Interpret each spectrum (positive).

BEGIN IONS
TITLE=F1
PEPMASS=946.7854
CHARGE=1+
946.7859 100 precursor
851.7087 91 C55H95O6+
601.5155 18
846.7527 15
673.5178 4
623.4978 3
929.7556 3
573.4888 3
818.6420 3
816.6605 3
END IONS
Ion formula probably C61H104NO6+. Observed at 610 s.

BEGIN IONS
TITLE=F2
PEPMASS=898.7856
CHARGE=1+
898.7830 100 precursor
848.7707 37 C53H102NO6+
575.5032 24 C37H67O4+
577.5176 24 C37H69O4+
551.5024 16 C35H67O4+
625.5176 11 C41H69O4+
549.4863 9 C35H65O4+
881.7574 7 C57H101O6+
827.7029 5 C52H93NO6+•
599.5020 5 C39H67O4+
END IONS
Ion formula C57H104NO6+; adduct and structure open. Likely class: Glycerolipids. Confidence 1.00. Observed at 619 s.

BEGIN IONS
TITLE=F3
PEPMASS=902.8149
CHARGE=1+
902.8165 100 precursor
603.5339 17 C39H71O4+
601.5191 16 C39H69O4+
579.5334 15 C37H71O4+
629.5498 13 C41H73O4+
838.7814 12 C56H102O4+•
885.7820 6
551.4998 5
605.5464 5
565.5178 2 C36H69O4+
END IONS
Ion formula C57H108NO6+; adduct and structure open. Confidence 0.99. Observed at 639 s.

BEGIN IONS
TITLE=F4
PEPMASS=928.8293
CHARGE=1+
928.8331 100 precursor
607.5663 23 C39H75O4+
627.5350 15 C41H71O4+
911.8075 6 C59H107O6+
760.5851 5
287.2380 3 C20H31O+
341.3058 3 C21H41O3+
579.5347 2 C37H71O4+
203.1783 2
269.2266 2 C20H29+
END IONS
triacylglycerol; TG 56:4; C59H106O6; [M+NH4]+. Observed at 644 s.

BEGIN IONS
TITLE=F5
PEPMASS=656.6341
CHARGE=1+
369.3513 100 C27H45+
656.6321 16 precursor
371.3571 10
161.1321 2
END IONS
Fragments are those of a cholesteryl ester. Mass fits CE 17:0, C44H78O2, as [M+NH4]+. Observed at 665 s.

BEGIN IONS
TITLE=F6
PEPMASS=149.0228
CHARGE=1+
149.0227 100 precursor
121.0295 45 C7H5O2+
65.0408 26
END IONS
Ion formula C8H5O3+; adduct and structure open. Confidence 1.00. Observed at 754 s.

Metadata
Method: QTOF positive mode
Run type: pooled QC
Data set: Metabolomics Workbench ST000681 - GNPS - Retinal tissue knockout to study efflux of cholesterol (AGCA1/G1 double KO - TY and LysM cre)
